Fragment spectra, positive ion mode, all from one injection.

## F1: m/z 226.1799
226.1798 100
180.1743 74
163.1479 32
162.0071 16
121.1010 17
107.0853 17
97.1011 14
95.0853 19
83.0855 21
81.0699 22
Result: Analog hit: Brassylic acid | O=C(O)CCCCCCCCCCCC(=O)O | [M+H-H2O]+ | delta -0.9840 | +HN -O. Ion formula C13H24NO2+. The scaffold is a hypothesis. Observed at 437 s.
Assigned peaks: m/z 81.0699 C6H9+ loss of C7H15NO2; m/z 83.0855 C6H11+ loss of C7H13NO2; m/z 95.0853 C7H11+ loss of C6H13NO2; m/z 97.1011 C7H13+ loss of C6H11NO2; m/z 107.0853 C8H11+ loss of C5H13NO2; m/z 163.1479 C12H19+ loss of CH5NO2; m/z 180.1743 C12H22N+ loss of CH2O2; m/z 226.1798 C13H24NO2+ precursor

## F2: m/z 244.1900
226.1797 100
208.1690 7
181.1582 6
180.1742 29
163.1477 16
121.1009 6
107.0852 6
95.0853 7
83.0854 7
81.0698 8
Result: C13H26NO3+; most likely C13H25NO3 as [M+H]+. No structure assigned. Likely class: Fatty Acyls. Observed at 438 s.
Assigned peaks: m/z 81.0698 C6H9+ loss of C7H17NO3; m/z 83.0854 C6H11+ loss of C7H15NO3; m/z 95.0853 C7H11+ loss of C6H15NO3; m/z 107.0852 C8H11+ loss of C5H15NO3; m/z 163.1477 C12H19+ loss of CH7NO3; m/z 180.1742 C12H22N+ loss of CH2O2 + H2O; m/z 181.1582 C12H21O+ loss of CH5NO2; m/z 208.1690 C13H22NO+ loss of 2 H2O; m/z 226.1797 C13H24NO2+ loss of H2O
Candidates for C13H25NO3 [M+H]+, with the chance of each: 13-amino-13-oxotridecanoic acid, NC(=O)CCCCCCCCCCCC(=O)O (in silico), p=0.21; other, p=0.79

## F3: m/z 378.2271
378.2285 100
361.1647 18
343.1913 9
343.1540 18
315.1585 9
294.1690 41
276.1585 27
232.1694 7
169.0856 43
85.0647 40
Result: Ion formula C21H32NO5+; adduct and structure open. Observed at 438 s.
Assigned peaks: m/z 85.0647 C5H9O+; m/z 169.0856 C9H13O3+; m/z 232.1694 C15H22NO+ loss of C6H10O4; m/z 276.1585 C16H22NO3+ loss of C5H10O2; m/z 294.1690 C16H24NO4+ loss of C5H8O; m/z 315.1585 C19H23O4+ loss of C2H9NO; m/z 378.2285 C21H32NO5+ precursor

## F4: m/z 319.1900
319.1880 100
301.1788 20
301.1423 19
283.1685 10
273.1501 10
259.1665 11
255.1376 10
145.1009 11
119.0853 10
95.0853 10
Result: Ion formula C19H27O4+; adduct and structure open. Observed at 439 s.
Assigned peaks: m/z 95.0853 C7H11+; m/z 119.0853 C9H11+; m/z 255.1376 C17H19O2+ loss of C2H8O2; m/z 283.1685 C19H23O2+ loss of 2 H2O; m/z 301.1788 C19H25O3+ loss of H2O; m/z 319.1880 C19H27O4+ precursor

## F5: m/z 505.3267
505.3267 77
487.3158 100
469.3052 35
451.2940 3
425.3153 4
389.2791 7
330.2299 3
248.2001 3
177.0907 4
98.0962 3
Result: Ion formula C28H45N2O6+; adduct and structure open. Observed at 439 s.
Assigned peaks: m/z 177.0907 C11H13O2+; m/z 389.2791 C23H37N2O3+ loss of C5H8O3; m/z 425.3153 C27H41N2O2+ loss of CH4O4; m/z 469.3052 C28H41N2O4+ loss of 2 H2O; m/z 487.3158 C28H43N2O5+ loss of H2O; m/z 505.3267 C28H45N2O6+ precursor

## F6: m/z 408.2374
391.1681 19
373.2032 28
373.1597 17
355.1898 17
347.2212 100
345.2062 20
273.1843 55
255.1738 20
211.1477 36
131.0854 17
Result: C22H34NO6+; most likely C22H30O6 as [M+NH4]+. No structure assigned. Observed at 439 s.
Assigned peaks: m/z 131.0854 C10H11+; m/z 211.1477 C16H19+ loss of C6H15NO6; m/z 255.1738 C18H23O+ loss of C4H11NO5; m/z 273.1843 C18H25O2+ loss of C4H9NO4; m/z 345.2062 C21H29O4+ loss of CH5NO2; m/z 347.2212 C21H31O4+ loss of CH3NO2; m/z 355.1898 C22H27O4+ loss of 2 H2O + NH3

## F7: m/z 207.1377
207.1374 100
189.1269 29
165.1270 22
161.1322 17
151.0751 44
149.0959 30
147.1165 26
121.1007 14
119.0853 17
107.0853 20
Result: Ion formula C13H19O2+; adduct and structure open. Observed at 442 s.
Assigned peaks: m/z 107.0853 C8H11+ loss of C5H8O2; m/z 119.0853 C9H11+ loss of C4H8O2; m/z 147.1165 C11H15+ loss of C2H4O2; m/z 149.0959 C10H13O+ loss of C3H6O; m/z 151.0751 C9H11O2+ loss of C4H8; m/z 161.1322 C12H17+ loss of CH2O2; m/z 165.1270 C11H17O+ loss of C2H2O; m/z 189.1269 C13H17O+ loss of H2O; m/z 207.1374 C13H19O2+ precursor

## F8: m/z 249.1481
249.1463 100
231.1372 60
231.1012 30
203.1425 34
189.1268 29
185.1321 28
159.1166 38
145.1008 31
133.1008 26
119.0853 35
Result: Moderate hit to parthenolide, C=C1C(=O)OC2C1CCC(C)=CCCC1(C)OC21; C15H20O3 as [M+H]+. The formula is firmer than the structure. The isomer Damsin (C=C1C(=O)OC2C1CCC(C)C1CCC(=O)C12C) fits about as well. Observed at 443 s.
Assigned peaks: m/z 119.0853 C9H11+ loss of C6H10O3; m/z 159.1166 C12H15+ loss of C3H6O3; m/z 185.1321 C14H17+ loss of CH2O2 + H2O; m/z 189.1268 C13H17O+ loss of C2H4O2; m/z 203.1425 C14H19O+ loss of CH2O2; m/z 231.1372 C15H19O2+ loss of H2O; m/z 249.1463 C15H21O3+ precursor

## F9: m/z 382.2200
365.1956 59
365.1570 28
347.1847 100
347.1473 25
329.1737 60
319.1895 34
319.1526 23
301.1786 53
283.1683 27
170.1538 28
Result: Ion formula C20H32NO6+; adduct and structure open. Observed at 444 s.
Assigned peaks: m/z 170.1538 C10H20NO+; m/z 283.1683 C19H23O2+ loss of CH9NO4; m/z 301.1786 C19H25O3+ loss of CH7NO3; m/z 319.1526 C18H23O5+ loss of C2H9NO; m/z 319.1895 C19H27O4+ loss of CH5NO2; m/z 329.1737 C20H25O4+ loss of 2 H2O + NH3; m/z 347.1847 C20H27O5+ loss of H2O + NH3; m/z 365.1956 C20H29O6+ loss of NH3

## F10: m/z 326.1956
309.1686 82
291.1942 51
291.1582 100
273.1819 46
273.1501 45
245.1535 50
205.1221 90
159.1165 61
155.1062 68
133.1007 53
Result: C17H28NO5+; most likely C17H24O5 as [M+NH4]+. No structure assigned. Observed at 445 s.
Assigned peaks: m/z 155.1062 C9H15O2+ loss of C8H13NO3; m/z 159.1165 C12H15+ loss of C5H13NO5; m/z 205.1221 C13H17O2+ loss of C4H11NO3; m/z 245.1535 C16H21O2+ loss of CH7NO3; m/z 291.1582 C17H23O4+ loss of H2O + NH3; m/z 309.1686 C17H25O5+ loss of NH3
Candidates for C17H24O5 [M+NH4]+, with the chance of each: CC(=O)C1=C(C)C2CCC(C)C3CCC4(C)OOC23C(O1)O4, p=0.19; CC(=O)C(=O)C1(C)CCC2CC(=O)CCC2(C)C1CC(=O)O, p=0.11; C=CCC1C(=O)OC2OC3(C)CCC4C(C)CCC1C24OO3, p=0.08; other, p=0.62

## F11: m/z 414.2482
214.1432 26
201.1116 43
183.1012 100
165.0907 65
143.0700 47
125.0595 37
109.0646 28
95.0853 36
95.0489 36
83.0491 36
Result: C21H36NO7+; most likely C21H35NO7 as [M+H]+. No structure assigned. Observed at 445 s.
Assigned peaks: m/z 83.0491 C5H7O+; m/z 95.0489 C6H7O+; m/z 95.0853 C7H11+; m/z 109.0646 C7H9O+; m/z 125.0595 C7H9O2+; m/z 143.0700 C7H11O3+; m/z 165.0907 C10H13O2+; m/z 183.1012 C10H15O3+; m/z 201.1116 C10H17O4+; m/z 214.1432 C11H20NO3+

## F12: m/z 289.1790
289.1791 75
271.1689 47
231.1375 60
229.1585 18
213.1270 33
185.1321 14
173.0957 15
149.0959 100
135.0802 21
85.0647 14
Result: Ion formula C18H25O3+; adduct and structure open. Observed at 447 s.
Assigned peaks: m/z 85.0647 C5H9O+; m/z 135.0802 C9H11O+ loss of C9H14O2; m/z 149.0959 C10H13O+ loss of C8H12O2; m/z 173.0957 C12H13O+ loss of C6H12O2; m/z 185.1321 C14H17+ loss of C4H8O3; m/z 213.1270 C15H17O+ loss of C3H8O2; m/z 229.1585 C16H21O+ loss of C2H4O2; m/z 231.1375 C15H19O2+ loss of C3H6O; m/z 271.1689 C18H23O2+ loss of H2O; m/z 289.1791 C18H25O3+ precursor

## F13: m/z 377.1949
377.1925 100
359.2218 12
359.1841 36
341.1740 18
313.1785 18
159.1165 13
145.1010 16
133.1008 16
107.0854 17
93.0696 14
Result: Unknown. Observed at 449 s.

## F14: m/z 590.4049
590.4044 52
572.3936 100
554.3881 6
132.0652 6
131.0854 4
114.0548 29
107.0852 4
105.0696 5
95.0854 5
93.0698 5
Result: Ion formula C34H56NO7+; adduct and structure open. Observed at 450 s.
Assigned peaks: m/z 93.0698 C7H9+; m/z 95.0854 C7H11+; m/z 105.0696 C8H9+; m/z 107.0852 C8H11+; m/z 114.0548 C5H8NO2+; m/z 131.0854 C10H11+; m/z 132.0652 C5H10NO3+; m/z 572.3936 C34H54NO6+ loss of H2O; m/z 590.4044 C34H56NO7+ precursor

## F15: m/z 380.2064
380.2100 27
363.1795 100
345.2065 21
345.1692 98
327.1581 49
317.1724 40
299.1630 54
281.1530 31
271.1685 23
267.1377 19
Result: C20H30NO6+; most likely C20H26O6 as [M+NH4]+. No structure assigned. Observed at 451 s.
Assigned peaks: m/z 267.1377 C18H19O2+ loss of C2H11NO4; m/z 271.1685 C18H23O2+ loss of C2H7NO4; m/z 281.1530 C19H21O2+ loss of CH9NO4; m/z 299.1630 C19H23O3+ loss of CH7NO3; m/z 327.1581 C20H23O4+ loss of 2 H2O + NH3; m/z 345.1692 C20H25O5+ loss of H2O + NH3; m/z 363.1795 C20H27O6+ loss of NH3; m/z 380.2100 C20H30NO6+ precursor

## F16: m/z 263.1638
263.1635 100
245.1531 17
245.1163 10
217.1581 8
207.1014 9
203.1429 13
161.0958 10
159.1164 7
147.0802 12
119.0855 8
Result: Ion formula C16H23O3+; adduct and structure open. Observed at 452 s.
Assigned peaks: m/z 119.0855 C9H11+ loss of C7H12O3; m/z 147.0802 C10H11O+ loss of C6H12O2; m/z 159.1164 C12H15+ loss of C4H8O3; m/z 161.0958 C11H13O+ loss of C5H10O2; m/z 203.1429 C14H19O+ loss of C2H4O2; m/z 207.1014 C12H15O3+ loss of C4H8; m/z 217.1581 C15H21O+ loss of CH2O2; m/z 245.1531 C16H21O2+ loss of H2O; m/z 263.1635 C16H23O3+ precursor

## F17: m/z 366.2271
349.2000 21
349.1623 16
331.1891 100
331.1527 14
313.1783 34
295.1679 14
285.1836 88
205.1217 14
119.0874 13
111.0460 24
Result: C20H32NO5+; most likely C20H28O5 as [M+NH4]+. No structure assigned. Likely class: Prenol lipids. Observed at 456 s.
Assigned peaks: m/z 205.1217 C13H17O2+ loss of C7H15NO3; m/z 285.1836 C19H25O2+ loss of CH7NO3; m/z 295.1679 C20H23O2+ loss of H9NO3; m/z 313.1783 C20H25O3+ loss of 2 H2O + NH3; m/z 331.1891 C20H27O4+ loss of H2O + NH3; m/z 349.2000 C20H29O5+ loss of NH3
Candidates for C20H28O5 [M+NH4]+, with the chance of each: CC1CC(O)C2(C)C(C(=O)O)=CCCC2C1(C)CCC1=CCOC1=O, p=0.14; CC1=CCCC2C1(C(=O)O)CCC(C)C2(C)CCC1=CC(O)OC1=O, p=0.04; other, p=0.82

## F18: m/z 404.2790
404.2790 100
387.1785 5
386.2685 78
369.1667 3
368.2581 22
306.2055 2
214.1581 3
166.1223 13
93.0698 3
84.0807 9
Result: C24H38NO4+; most likely C24H37NO4 as [M+H]+. No structure assigned. Observed at 456 s.
Assigned peaks: m/z 84.0807 C5H10N+; m/z 93.0698 C7H9+; m/z 166.1223 C10H16NO+; m/z 368.2581 C24H34NO2+ loss of 2 H2O; m/z 386.2685 C24H36NO3+ loss of H2O; m/z 404.2790 C24H38NO4+ precursor

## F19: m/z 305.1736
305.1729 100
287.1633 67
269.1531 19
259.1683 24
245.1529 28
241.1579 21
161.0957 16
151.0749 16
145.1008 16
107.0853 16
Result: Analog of parthenolide (C=C1C(=O)OC2C1CCC(C)=CCCC1(C)OC21); mass difference +56.0262, +C3H4O. That gives C18H24O4 ([M+H]+). The formula is firmer than the structure. Observed at 457 s.
Assigned peaks: m/z 107.0853 C8H11+ loss of C10H14O4; m/z 151.0749 C9H11O2+ loss of C9H14O2; m/z 161.0957 C11H13O+ loss of C7H12O3; m/z 241.1579 C17H21O+ loss of CH2O2 + H2O; m/z 245.1529 C16H21O2+ loss of C2H4O2; m/z 259.1683 C17H23O2+ loss of CH2O2; m/z 269.1531 C18H21O2+ loss of 2 H2O; m/z 287.1633 C18H23O3+ loss of H2O; m/z 305.1729 C18H25O4+ precursor

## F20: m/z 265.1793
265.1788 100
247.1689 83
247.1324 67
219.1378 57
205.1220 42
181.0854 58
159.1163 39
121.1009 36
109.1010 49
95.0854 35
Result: Ion formula C16H25O3+; adduct and structure open. Observed at 457 s.
Assigned peaks: m/z 95.0854 C7H11+ loss of C9H14O3; m/z 109.1010 C8H13+ loss of C8H12O3; m/z 159.1163 C12H15+ loss of C4H10O3; m/z 181.0854 C10H13O3+ loss of C6H12; m/z 205.1220 C13H17O2+ loss of C3H8O; m/z 219.1378 C14H19O2+ loss of C2H6O; m/z 247.1689 C16H23O2+ loss of H2O; m/z 265.1788 C16H25O3+ precursor
